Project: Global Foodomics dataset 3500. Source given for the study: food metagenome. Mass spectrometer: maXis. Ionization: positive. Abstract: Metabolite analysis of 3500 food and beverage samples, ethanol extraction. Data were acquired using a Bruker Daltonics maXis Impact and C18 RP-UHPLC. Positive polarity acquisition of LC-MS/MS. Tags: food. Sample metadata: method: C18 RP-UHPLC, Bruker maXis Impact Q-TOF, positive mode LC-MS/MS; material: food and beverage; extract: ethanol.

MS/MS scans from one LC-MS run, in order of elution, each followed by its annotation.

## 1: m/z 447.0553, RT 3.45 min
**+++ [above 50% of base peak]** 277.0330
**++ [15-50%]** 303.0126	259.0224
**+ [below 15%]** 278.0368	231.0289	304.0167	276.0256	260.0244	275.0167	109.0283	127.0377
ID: Ion formula C20H15O12+; adduct and structure open. Likely class: Tannins.
Peak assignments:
- 277.0330: C13H9O7+
- 259.0224: C13H7O6+
- 231.0289: C12H7O5+

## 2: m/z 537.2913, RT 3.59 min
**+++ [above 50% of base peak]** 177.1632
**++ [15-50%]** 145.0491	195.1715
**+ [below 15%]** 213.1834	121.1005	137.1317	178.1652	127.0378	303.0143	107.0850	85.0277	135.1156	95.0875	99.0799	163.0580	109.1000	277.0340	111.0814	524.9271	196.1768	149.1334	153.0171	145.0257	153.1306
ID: Ion formula C25H45O12+; adduct and structure open.
Peak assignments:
- 213.1834: C13H25O2+
- 177.1632: C13H21+
- 145.0491: C6H9O4+
- 137.1317: C10H17+
- 135.1156: C10H15+
- 127.0378: C6H7O3+
- 121.1005: C9H13+
- 109.1000: C8H13+
- 107.0850: C8H11+
- 99.0799: C6H11O+
- 85.0277: C4H5O2+

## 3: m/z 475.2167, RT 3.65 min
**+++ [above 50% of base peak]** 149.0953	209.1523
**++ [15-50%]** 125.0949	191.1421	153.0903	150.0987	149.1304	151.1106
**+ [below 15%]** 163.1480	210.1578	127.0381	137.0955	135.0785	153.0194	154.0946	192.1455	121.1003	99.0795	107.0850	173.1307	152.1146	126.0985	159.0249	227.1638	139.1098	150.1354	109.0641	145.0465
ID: Ion formula C22H35O11+; adduct and structure open.
Peak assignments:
- 209.1523: C13H21O2+
- 191.1421: C13H19O+
- 173.1307: C13H17+
- 163.1480: C12H19+
- 153.0903: C9H13O2+
- 151.1106: C10H15O+
- 149.0953: C10H13O+
- 137.0955: C9H13O+
- 127.0381: C6H7O3+
- 125.0949: C8H13O+
- 121.1003: C9H13+
- 107.0850: C8H11+
- 99.0795: C6H11O+

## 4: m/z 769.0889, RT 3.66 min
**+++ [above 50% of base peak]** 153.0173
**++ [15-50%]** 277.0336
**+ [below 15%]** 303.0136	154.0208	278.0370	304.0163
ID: Ion formula C34H25O21+; adduct and structure open.
Peak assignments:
- 277.0336: C13H9O7+
- 153.0173: C7H5O4+

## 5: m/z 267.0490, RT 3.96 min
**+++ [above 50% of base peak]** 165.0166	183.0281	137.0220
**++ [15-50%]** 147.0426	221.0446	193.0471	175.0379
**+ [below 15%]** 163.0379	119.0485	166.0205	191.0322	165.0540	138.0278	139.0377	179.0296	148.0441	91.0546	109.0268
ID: C12H11O7+; most likely C12H10O7 as [M+H]+. No structure assigned.
Peak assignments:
- 221.0446: C11H9O5+ loss of CH2O2
- 193.0471: C10H9O4+ loss of C2H2O3
- 191.0322: C10H7O4+ loss of C2H4O3
- 183.0281: C8H7O5+ loss of C4H4O2
- 175.0379: C10H7O3+ loss of C2H4O4
- 165.0540: C9H9O3+
- 165.0166: C8H5O4+
- 163.0379: C9H7O3+
- 147.0426: C9H7O2+
- 139.0377: C7H7O3+
- 137.0220: C7H5O3+
- 119.0485: C8H7O+
- 91.0546: C7H7+

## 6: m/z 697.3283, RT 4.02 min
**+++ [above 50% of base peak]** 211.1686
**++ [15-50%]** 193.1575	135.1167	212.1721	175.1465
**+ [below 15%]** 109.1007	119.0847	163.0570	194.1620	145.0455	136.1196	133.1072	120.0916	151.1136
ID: Ion formula C31H53O17+; adduct and structure open.
Peak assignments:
- 211.1686: C13H23O2+
- 193.1575: C13H21O+
- 175.1465: C13H19+
- 135.1167: C10H15+
- 119.0847: C9H11+
- 109.1007: C8H13+

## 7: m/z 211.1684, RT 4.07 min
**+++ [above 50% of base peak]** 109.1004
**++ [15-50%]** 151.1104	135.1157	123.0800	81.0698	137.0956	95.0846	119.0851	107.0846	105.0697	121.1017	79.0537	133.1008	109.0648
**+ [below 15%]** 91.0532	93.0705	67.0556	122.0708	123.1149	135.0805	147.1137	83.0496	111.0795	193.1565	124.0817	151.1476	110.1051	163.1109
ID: Ion formula C13H23O2+; adduct and structure open. Co-elutes with 6, which gives this ion as a fragment: possibly formed in the source.
Peak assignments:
- 193.1565: C13H21O+ loss of H2O
- 163.1109: C11H15O+ loss of C2H8O
- 151.1476: C11H19+ loss of C2H4O2
- 151.1104: C10H15O+ loss of C3H8O
- 137.0956: C9H13O+ loss of C4H10O
- 135.1157: C10H15+ loss of C3H8O2
- 133.1008: C10H13+ loss of C3H10O2
- 123.0800: C8H11O+ loss of C5H12O
- 121.1017: C9H13+ loss of C4H10O2
- 111.0795: C7H11O+
- 109.1004: C8H13+
- 109.0648: C7H9O+
- 107.0846: C8H11+
- 105.0697: C8H9+
- 95.0846: C7H11+
- 93.0705: C7H9+
- 91.0532: C7H7+
- 83.0496: C5H7O+
- 81.0698: C6H9+
- 79.0537: C6H7+

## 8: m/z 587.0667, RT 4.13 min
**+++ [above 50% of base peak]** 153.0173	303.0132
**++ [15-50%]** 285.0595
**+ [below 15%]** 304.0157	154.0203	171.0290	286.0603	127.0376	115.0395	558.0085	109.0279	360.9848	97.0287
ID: C26H19O16+; most likely C26H18O16 as [M+H]+. No structure assigned. Likely class: Tannins.
Peak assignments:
- 171.0290: C7H7O5+
- 153.0173: C7H5O4+
Candidates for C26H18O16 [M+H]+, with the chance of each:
- O=C(OC1C(O)COC(Oc2c(O)cc3c(=O)oc4c(O)c(O)cc5c(=O)oc2c3c45)C1O)c1cc(O)c(O)c(O)c1 (0.07)
- O=C(OC1C(O)COC(Oc2cc3c(=O)oc4c(O)c(O)cc5c(=O)oc(c2O)c3c45)C1O)c1cc(O)c(O)c(O)c1 (in silico) (0.07)
- O=C(OC1COC(Oc2cc3c(=O)oc4c(O)c(O)cc5c(=O)oc(c2O)c3c45)C(O)C1O)c1cc(O)c(O)c(O)c1 (in silico) (0.03)
- none of these (0.83)

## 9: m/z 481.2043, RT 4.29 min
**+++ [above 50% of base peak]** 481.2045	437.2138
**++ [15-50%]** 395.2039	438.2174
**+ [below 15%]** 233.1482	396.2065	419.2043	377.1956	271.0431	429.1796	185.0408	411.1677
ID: C22H34NaO10+; most likely C22H34O10 as [M+Na]+. No structure assigned.
Peak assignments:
- 481.2045: C22H34NaO10+ (precursor)
- 437.2138: C21H34NaO8+ loss of CO2
- 419.2043: C21H32NaO7+ loss of CH2O3
- 377.1956: C21H29O6+

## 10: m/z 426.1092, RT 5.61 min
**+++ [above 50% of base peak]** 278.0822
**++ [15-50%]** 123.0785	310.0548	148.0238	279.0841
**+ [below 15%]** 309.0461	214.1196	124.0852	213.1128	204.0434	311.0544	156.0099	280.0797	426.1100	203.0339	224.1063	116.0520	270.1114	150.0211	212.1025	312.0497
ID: Unassigned.

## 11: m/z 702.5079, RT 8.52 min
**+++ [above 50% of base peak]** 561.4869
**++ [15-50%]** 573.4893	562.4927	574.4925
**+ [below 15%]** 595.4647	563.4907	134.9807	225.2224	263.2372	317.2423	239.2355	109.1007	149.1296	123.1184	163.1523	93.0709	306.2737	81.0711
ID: phosphatidylethanolamine; PE 33:2; C38H72NO8P; [M+H]+.
Peak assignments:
- 595.4647: C32H68O7P+
- 561.4869: C36H65O4+
- 263.2372: C18H31O+
- 239.2355: C16H31O+
- 109.1007: C8H13+

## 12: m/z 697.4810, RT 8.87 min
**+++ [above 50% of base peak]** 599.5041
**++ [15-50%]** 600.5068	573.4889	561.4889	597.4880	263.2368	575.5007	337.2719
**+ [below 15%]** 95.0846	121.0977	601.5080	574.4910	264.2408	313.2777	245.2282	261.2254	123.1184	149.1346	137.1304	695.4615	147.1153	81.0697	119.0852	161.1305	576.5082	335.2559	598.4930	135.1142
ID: C39H70O8P+; most likely C39H69O8P as [M+H]+. No structure assigned. Likely class: Glycerophospholipids.
Peak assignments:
- 599.5041: C39H67O4+ loss of H3PO4
- 597.4880: C39H65O4+ loss of H5O4P
- 575.5007: C37H67O4+
- 573.4889: C37H65O4+
- 561.4889: C36H65O4+
- 337.2719: C21H37O3+
- 335.2559: C21H35O3+
- 263.2368: C18H31O+
- 161.1305: C12H17+
- 147.1153: C11H15+
- 119.0852: C9H11+
- 95.0846: C7H11+
- 81.0697: C6H9+
